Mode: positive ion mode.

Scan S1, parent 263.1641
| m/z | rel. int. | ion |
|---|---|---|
| 263.164 | 999 | C16H23O3+ (precursor) |
| 89.060 | 736 |  |
| 151.097 | 544 |  |
| 203.107 | 441 | C13H15O2+ (loss of C3H8O) |
| 245.154 | 276 | C16H21O2+ (loss of H2O) |
| 231.138 | 273 | C15H19O2+ (loss of CH4O) |
| 203.143 | 252 | C14H19O+ (loss of C2H4O2) |
| 231.101 | 224 |  |
| 189.128 | 195 | C13H17O+ (loss of C3H6O2) |
| 189.091 | 193 | C12H13O2+ (loss of C4H10O) |
| 149.096 | 185 | C10H13O+ |
| 71.086 | 179 | C5H11+ |
| 217.159 | 168 | C15H21O+ (loss of CH2O2) |
| 57.070 | 157 | C4H9+ |
What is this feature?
Ion formula C16H23O3+; adduct and structure open. Eluted at 18.7 min.

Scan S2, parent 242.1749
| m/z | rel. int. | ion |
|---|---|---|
| 57.070 | 999 | C4H9+ |
| 225.149 | 806 | C13H21O3+ (loss of NH3) |
| 154.131 | 667 |  |
| 153.128 | 226 | C10H17O+ (loss of C3H7NO2) |
| 149.133 | 214 | C11H17+ (loss of C2H7NO3) |
| 206.126 | 184 |  |
| 224.137 | 184 |  |
| 182.126 | 173 |  |
| 178.131 | 102 |  |
| 136.120 | 99 |  |
| 207.138 | 98 | C13H19O2+ (loss of H2O + NH3) |
| 196.141 | 78 |  |
| 210.120 | 64 |  |
| 135.117 | 64 | C10H15+ |
What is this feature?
Likely formula C13H20O3 ([M+NH4]+, ion C13H24NO3+). Eluted at 18.7 min.

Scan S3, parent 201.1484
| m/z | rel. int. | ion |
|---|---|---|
| 169.122 | 999 | C10H17O2+ (loss of CH4O) |
| 141.127 | 829 | C9H17O+ (loss of C2H4O2) |
| 201.148 | 524 | C11H21O3+ (precursor) |
| 137.133 | 407 | C10H17+ (loss of CH2O2 + H2O) |
| 123.117 | 353 | C9H15+ (loss of C2H6O3) |
| 81.070 | 340 | C6H9+ |
| 95.086 | 322 | C7H11+ |
| 109.101 | 263 | C8H13+ (loss of C3H8O3) |
| 147.117 | 239 | C11H15+ (loss of 3 H2O) |
| 99.044 | 154 | C5H7O2+ |
| 97.101 | 136 | C7H13+ |
| 83.085 | 122 | C6H11+ |
| 107.085 | 115 | C8H11+ (loss of C3H10O3) |
| 151.112 | 103 | C10H15O+ (loss of CH6O2) |
Which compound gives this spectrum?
Ion formula C11H21O3+; adduct and structure open. May be an in-source fragment. Eluted at 18.7 min.

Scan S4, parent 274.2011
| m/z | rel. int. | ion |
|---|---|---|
| 207.138 | 999 | C13H19O2+ (loss of CH9NO2) |
| 239.164 | 560 | C14H23O3+ (loss of H2O + NH3) |
| 225.149 | 539 | C13H21O3+ (loss of CH7NO) |
| 243.159 | 522 | C13H23O4+ (loss of CH5N) |
| 179.143 | 489 | C12H19O+ (loss of C2H9NO3) |
| 161.133 | 357 | C12H17+ |
| 257.174 | 221 | C14H25O4+ (loss of NH3) |
| 197.154 | 194 | C12H21O2+ (loss of C2H7NO2) |
| 211.169 | 188 | C13H23O2+ (loss of CH5NO2) |
| 189.127 | 124 | C13H17O+ (loss of CH11NO3) |
| 201.148 | 123 | C11H21O3+ (loss of C3H7NO) |
| 147.117 | 117 | C11H15+ |
| 210.120 | 106 |  |
| 214.189 | 92 |  |
Identity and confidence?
Ion formula C14H28NO4+; adduct and structure open. Eluted at 18.7 min.

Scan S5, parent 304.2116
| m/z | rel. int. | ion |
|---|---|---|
| 241.143 | 999 | C13H21O4+ (loss of C2H9NO) |
| 255.159 | 402 | C14H23O4+ (loss of CH7NO) |
| 223.133 | 382 | C13H19O3+ (loss of C2H11NO2) |
| 153.127 | 207 | C10H17O+ |
| 205.122 | 201 | C13H17O2+ (loss of C2H13NO3) |
| 177.127 | 122 | C12H17O+ |
| 209.154 | 66 | C13H21O2+ (loss of C2H9NO3) |
| 159.117 | 56 | C12H15+ |
| 187.112 | 49 | C13H15O+ |
| 195.138 | 41 | C12H19O2+ |
| 125.060 | 41 | C7H9O2+ |
| 227.165 | 40 | C13H23O3+ (loss of C2H7NO2) |
| 169.102 | 37 |  |
| 115.039 | 36 |  |
Annotation?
Ion formula C15H30NO5+; adduct and structure open. Eluted at 18.7 min.

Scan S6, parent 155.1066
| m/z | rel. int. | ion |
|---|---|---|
| 109.101 | 999 | C8H13+ (loss of CH2O2) |
| 95.086 | 782 | C7H11+ (loss of C2H4O2) |
| 81.070 | 470 | C6H9+ (loss of C3H6O2) |
| 137.096 | 374 | C9H13O+ (loss of H2O) |
| 67.054 | 361 | C5H7+ (loss of C4H8O2) |
| 155.107 | 332 | C9H15O2+ (precursor) |
| 137.133 | 198 |  |
| 119.086 | 134 | C9H11+ (loss of 2 H2O) |
| 93.070 | 126 | C7H9+ (loss of C2H6O2) |
| 109.065 | 119 | C7H9O+ (loss of C2H6O) |
| 95.049 | 107 | C6H7O+ (loss of C3H8O) |
| 97.065 | 104 | C6H9O+ (loss of C3H6O) |
| 71.049 | 102 | C4H7O+ (loss of C5H8O) |
| 127.112 | 102 | C8H15O+ (loss of CO) |
Which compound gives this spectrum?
Likely formula C9H14O2 ([M+H]+, ion C9H15O2+). Eluted at 18.7 min.
Structure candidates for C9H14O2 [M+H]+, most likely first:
  5-pent-1-enyloxolan-2-one, CCCC=CC1CCC(=O)O1 (0.18)
  none of these (0.82)

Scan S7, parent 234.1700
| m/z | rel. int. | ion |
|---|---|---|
| 203.128 | 999 | C10H19O4+ (loss of CH5N) |
| 125.096 | 321 | C8H13O+ |
| 97.101 | 127 | C7H13+ |
| 217.144 | 100 | C11H21O4+ (loss of NH3) |
| 153.091 | 94 | C9H13O2+ (loss of C2H11NO2) |
| 135.081 | 76 | C9H11O+ (loss of C2H13NO3) |
| 157.122 | 67 | C9H17O2+ (loss of C2H7NO2) |
| 107.085 | 58 | C8H11+ |
| 217.108 | 36 |  |
| 111.117 | 30 |  |
| 83.086 | 28 |  |
| 185.118 | 26 |  |
| 218.845 | 25 |  |
| 171.102 | 25 |  |
Which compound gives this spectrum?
Ion formula C11H24NO4+; adduct and structure open. Class: Fatty Acyls. Eluted at 18.7 min.

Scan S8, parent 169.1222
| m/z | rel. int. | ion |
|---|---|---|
| 123.117 | 999 | C9H15+ (loss of CH2O2) |
| 109.101 | 977 | C8H13+ (loss of C2H4O2) |
| 107.086 | 897 | C8H11+ (loss of C2H6O2) |
| 81.070 | 782 | C6H9+ (loss of C4H8O2) |
| 169.122 | 745 | C10H17O2+ (precursor) |
| 141.127 | 717 | C9H17O+ (loss of CO) |
| 151.112 | 703 | C10H15O+ (loss of H2O) |
| 109.065 | 398 | C7H9O+ (loss of C3H8O) |
| 93.070 | 385 | C7H9+ (loss of C3H8O2) |
| 133.101 | 339 | C10H13+ (loss of 2 H2O) |
| 95.086 | 321 | C7H11+ (loss of C3H6O2) |
| 85.065 | 256 | C5H9O+ (loss of C5H8O) |
| 69.070 | 240 | C5H9+ |
| 71.049 | 216 | C4H7O+ (loss of C6H10O) |
Annotation?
Ion formula C10H17O2+; adduct and structure open. Eluted at 18.8 min.

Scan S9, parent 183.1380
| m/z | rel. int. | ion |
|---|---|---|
| 57.034 | 999 | C3H5O+ |
| 95.086 | 961 | C7H11+ (loss of C4H8O2) |
| 137.133 | 899 | C10H17+ (loss of CH2O2) |
| 81.070 | 881 | C6H9+ |
| 183.138 | 501 | C11H19O2+ (precursor) |
| 147.117 | 489 | C11H15+ (loss of 2 H2O) |
| 105.034 | 451 |  |
| 165.127 | 321 | C11H17O+ (loss of H2O) |
| 93.070 | 268 | C7H9+ (loss of C4H10O2) |
| 123.117 | 237 | C9H15+ (loss of C2H4O2) |
| 67.054 | 210 | C5H7+ |
| 85.065 | 173 | C5H9O+ (loss of C6H10O) |
| 109.101 | 164 | C8H13+ (loss of C3H6O2) |
| 119.086 | 162 | C9H11+ (loss of C2H8O2) |
What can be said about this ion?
Ion formula C11H19O2+; adduct and structure open. Eluted at 18.8 min.

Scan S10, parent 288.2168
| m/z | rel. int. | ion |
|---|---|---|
| 239.164 | 999 | C14H23O3+ (loss of CH7NO) |
| 221.154 | 821 | C14H21O2+ (loss of CH9NO2) |
| 193.159 | 332 | C13H21O+ (loss of C2H9NO3) |
| 211.169 | 222 | C13H23O2+ (loss of C2H7NO2) |
| 101.023 | 214 | C4H5O3+ |
| 85.065 | 198 | C5H9O+ |
| 253.180 | 175 | C15H25O3+ (loss of H2O + NH3) |
| 137.096 | 167 | C9H13O+ |
| 83.086 | 132 | C6H11+ |
| 203.144 | 132 | C14H19O+ (loss of CH11NO3) |
| 175.148 | 121 | C13H19+ |
| 115.039 | 112 | C5H7O3+ |
| 119.086 | 95 | C9H11+ |
| 271.191 | 86 | C15H27O4+ (loss of NH3) |
Identity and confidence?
Ion formula C15H30NO4+; adduct and structure open. Eluted at 18.8 min.

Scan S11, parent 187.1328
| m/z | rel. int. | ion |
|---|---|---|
| 109.101 | 999 | C8H13+ (loss of C2H6O3) |
| 173.117 | 330 | C9H17O3+ (loss of CH2) |
| 67.054 | 244 | C5H7+ |
| 155.107 | 208 | C9H15O2+ (loss of CH4O) |
| 123.117 | 122 | C9H15+ (loss of CH2O2 + H2O) |
| 127.112 | 96 | C8H15O+ (loss of C2H4O2) |
| 81.070 | 94 | C6H9+ |
| 95.086 | 88 | C7H11+ (loss of C3H8O3) |
| 109.065 | 86 | C7H9O+ (loss of C3H10O2) |
| 159.117 | 80 |  |
| 137.096 | 79 | C9H13O+ (loss of CH6O2) |
| 127.075 | 76 | C7H11O2+ (loss of C3H8O) |
| 145.101 | 69 |  |
| 137.060 | 66 |  |
Best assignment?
Ion formula C10H19O3+; adduct and structure open. Eluted at 18.8 min.

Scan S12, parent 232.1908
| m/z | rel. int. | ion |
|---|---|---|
| 201.149 | 999 | C11H21O3+ (loss of CH5N) |
| 137.133 | 579 | C10H17+ (loss of C2H9NO3) |
| 183.138 | 220 | C11H19O2+ (loss of CH7NO) |
| 165.128 | 197 | C11H17O+ (loss of CH9NO2) |
| 215.164 | 189 | C12H23O3+ (loss of NH3) |
| 147.117 | 154 | C11H15+ (loss of CH11NO3) |
| 81.070 | 154 | C6H9+ |
| 95.086 | 129 | C7H11+ |
| 71.049 | 54 | C4H7O+ |
| 155.143 | 49 | C10H19O+ (loss of C2H7NO2) |
| 217.869 | 44 |  |
| 93.070 | 34 |  |
| 57.034 | 34 |  |
| 105.070 | 22 |  |
What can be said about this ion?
Ion formula C12H26NO3+; adduct and structure open. Class: Fatty Acyls. Eluted at 18.9 min.

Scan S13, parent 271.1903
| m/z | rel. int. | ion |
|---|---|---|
| 239.164 | 999 | C14H23O3+ (loss of CH4O) |
| 207.138 | 897 | C13H19O2+ (loss of C2H8O2) |
| 221.154 | 852 | C14H21O2+ (loss of CH6O2) |
| 161.132 | 677 | C12H17+ |
| 179.143 | 411 | C12H19O+ (loss of C3H8O3) |
| 193.159 | 353 | C13H21O+ (loss of C2H6O3) |
| 189.127 | 318 | C13H17O+ (loss of C2H10O3) |
| 187.112 | 259 | C13H15O+ (loss of C2H12O3) |
| 175.148 | 250 | C13H19+ (loss of C2H8O4) |
| 119.086 | 211 | C9H11+ |
| 253.180 | 210 | C15H25O3+ (loss of H2O) |
| 95.086 | 202 | C7H11+ |
| 133.101 | 194 | C10H13+ |
| 123.081 | 190 | C8H11O+ |
Annotation?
Likely formula C15H26O4 ([M+H]+, ion C15H27O4+). Eluted at 18.9 min.

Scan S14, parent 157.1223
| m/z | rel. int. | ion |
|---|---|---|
| 69.070 | 999 | C5H9+ (loss of C4H8O2) |
| 97.101 | 819 | C7H13+ (loss of C2H4O2) |
| 139.112 | 744 | C9H15O+ (loss of H2O) |
| 121.101 | 570 | C9H13+ (loss of 2 H2O) |
| 139.075 | 492 |  |
| 97.065 | 461 | C6H9O+ (loss of C3H8O) |
| 111.081 | 442 | C7H11O+ (loss of C2H6O) |
| 83.086 | 425 | C6H11+ (loss of C3H6O2) |
| 157.122 | 414 | C9H17O2+ (precursor) |
| 93.070 | 402 | C7H9+ (loss of C2H8O2) |
| 111.117 | 393 | C8H15+ (loss of CH2O2) |
| 55.055 | 325 | C4H7+ |
| 81.070 | 317 | C6H9+ (loss of C3H8O2) |
| 95.086 | 305 | C7H11+ (loss of C2H6O2) |
What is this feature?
Likely formula C9H16O2 ([M+H]+, ion C9H17O2+). Class: Lactones. Eluted at 18.9 min.
Structure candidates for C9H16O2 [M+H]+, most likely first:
  Hept-trans-2-en-1-yl acetate, CCCCC=CCOC(C)=O (0.03)
  hex-2-en-1-yl propanoate, CCCC=CCOC(=O)CC (0.03)
  Delta-nonalactone, CCCCC1CCCC(=O)O1 (0.03)
  Allyl hexanoate, C=CCOC(=O)CCCCC (0.03)
  none of these (0.88)

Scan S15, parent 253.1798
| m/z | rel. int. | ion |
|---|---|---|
| 179.107 | 999 | C11H15O2+ (loss of C4H10O) |
| 253.180 | 510 | C15H25O3+ (precursor) |
| 221.154 | 296 | C14H21O2+ (loss of CH4O) |
| 195.138 | 182 | C12H19O2+ (loss of C3H6O) |
| 221.117 | 151 |  |
| 235.170 | 139 | C15H23O2+ (loss of H2O) |
| 137.060 | 131 | C8H9O2+ |
| 175.148 | 124 | C13H19+ (loss of C2H6O3) |
| 133.101 | 115 | C10H13+ |
| 193.159 | 108 | C13H21O+ (loss of C2H4O2) |
| 137.096 | 104 | C9H13O+ |
| 109.101 | 93 | C8H13+ |
| 203.143 | 91 | C14H19O+ (loss of CH6O2) |
| 119.086 | 86 | C9H11+ |
Annotation?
Ion formula C15H25O3+; adduct and structure open. May be an in-source fragment. Eluted at 18.9 min.

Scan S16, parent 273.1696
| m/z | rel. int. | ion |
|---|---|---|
| 209.117 | 999 | C12H17O3+ (loss of C2H8O2) |
| 241.199 | 442 |  |
| 181.122 | 226 | C11H17O2+ (loss of C3H8O3) |
| 241.143 | 191 | C13H21O4+ (loss of CH4O) |
| 273.167 | 186 | C14H25O5+ (precursor) |
| 213.127 | 175 |  |
| 227.128 | 162 | C12H19O4+ (loss of C2H6O) |
| 255.138 | 152 |  |
| 163.112 | 148 | C11H15O+ |
| 191.107 | 147 | C12H15O2+ (loss of C2H10O3) |
| 135.117 | 145 | C10H15+ |
| 121.101 | 142 | C9H13+ |
| 95.086 | 125 | C7H11+ |
| 199.112 | 124 |  |
Which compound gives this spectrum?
Likely formula C14H24O5 ([M+H]+, ion C14H25O5+). Eluted at 18.9 min.

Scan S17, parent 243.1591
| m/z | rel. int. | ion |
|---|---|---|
| 243.159 | 999 | C13H23O4+ (precursor) |
| 161.133 | 493 | C12H17+ (loss of CH6O4) |
| 179.143 | 350 | C12H19O+ (loss of CH2O2 + H2O) |
| 95.086 | 212 | C7H11+ |
| 189.128 | 205 | C13H17O+ (loss of 3 H2O) |
| 207.138 | 123 | C13H19O2+ (loss of 2 H2O) |
| 81.070 | 121 | C6H9+ |
| 109.101 | 114 | C8H13+ |
| 133.101 | 113 | C10H13+ |
| 137.133 | 113 | C10H17+ |
| 171.117 | 96 | C13H15+ (loss of H8O4) |
| 123.080 | 94 | C8H11O+ |
| 83.086 | 92 | C6H11+ |
| 119.086 | 88 | C9H11+ |
Best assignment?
Ion formula C13H23O4+; adduct and structure open. Class: Fatty Acyls. Eluted at 18.9 min.

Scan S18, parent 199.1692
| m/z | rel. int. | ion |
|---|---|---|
| 69.070 | 999 | C5H9+ |
| 149.133 | 908 | C11H17+ (loss of CH6O2) |
| 111.117 | 867 | C8H15+ (loss of C4H8O2) |
| 83.086 | 798 | C6H11+ |
| 97.101 | 489 | C7H13+ |
| 167.143 | 455 | C11H19O+ (loss of CH4O) |
| 121.101 | 391 | C9H13+ (loss of C3H10O2) |
| 107.086 | 351 | C8H11+ (loss of C4H12O2) |
| 163.148 | 316 | C12H19+ (loss of 2 H2O) |
| 199.169 | 310 | C12H23O2+ (precursor) |
| 55.055 | 267 | C4H7+ |
| 97.065 | 244 | C6H9O+ |
| 167.107 | 231 |  |
| 181.159 | 227 | C12H21O+ (loss of H2O) |
What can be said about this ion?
Ion formula C12H23O2+; adduct and structure open. Eluted at 18.9 min.

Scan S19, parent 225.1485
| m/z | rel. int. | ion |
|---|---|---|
| 151.112 | 999 | C10H15O+ (loss of C3H6O2) |
| 147.117 | 587 | C11H15+ (loss of C2H6O3) |
| 133.101 | 452 | C10H13+ (loss of C3H8O3) |
| 225.148 | 443 | C13H21O3+ (precursor) |
| 193.122 | 386 | C12H17O2+ (loss of CH4O) |
| 95.086 | 347 | C7H11+ |
| 161.133 | 273 | C12H17+ (loss of CH2O2 + H2O) |
| 109.101 | 239 | C8H13+ |
| 149.133 | 228 | C11H17+ (loss of C2H4O3) |
| 207.138 | 226 | C13H19O2+ (loss of H2O) |
| 137.096 | 219 | C9H13O+ (loss of C4H8O2) |
| 105.070 | 212 | C8H9+ |
| 81.070 | 209 | C6H9+ |
| 165.128 | 199 | C11H17O+ (loss of C2H4O2) |
Annotation?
Likely formula C13H20O3 ([M+H]+, ion C13H21O3+). Eluted at 18.9 min.

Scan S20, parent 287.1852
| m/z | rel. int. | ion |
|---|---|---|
| 223.133 | 999 | C13H19O3+ (loss of C2H8O2) |
| 241.143 | 971 | C13H21O4+ (loss of C2H6O) |
| 195.138 | 859 | C12H19O2+ (loss of C3H8O3) |
| 205.122 | 775 | C13H17O2+ (loss of C2H10O3) |
| 177.127 | 682 | C12H17O+ |
| 159.117 | 426 | C12H15+ |
| 269.154 | 367 |  |
| 209.154 | 326 | C13H21O2+ (loss of C2H6O3) |
| 255.160 | 308 | C14H23O4+ (loss of CH4O) |
| 111.117 | 304 | C8H15+ |
| 237.185 | 302 |  |
| 153.128 | 280 | C10H17O+ |
| 95.086 | 270 | C7H11+ |
| 167.143 | 259 | C11H19O+ |
Identity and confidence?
Likely formula C15H26O5 ([M+H]+, ion C15H27O5+). Eluted at 18.9 min.

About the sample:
Listed for the study as a whole: Synechococcus, environmental samples
Mass spectrometer: Q Exactive HF
Study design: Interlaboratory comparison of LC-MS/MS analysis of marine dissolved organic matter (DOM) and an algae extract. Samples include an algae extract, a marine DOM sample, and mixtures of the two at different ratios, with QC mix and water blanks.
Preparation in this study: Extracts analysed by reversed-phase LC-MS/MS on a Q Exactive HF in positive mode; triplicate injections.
Method: positive mode LC-MS/MS, Q Exactive HF
Project: DOM Interlab-LCMS 2021 - Lab24
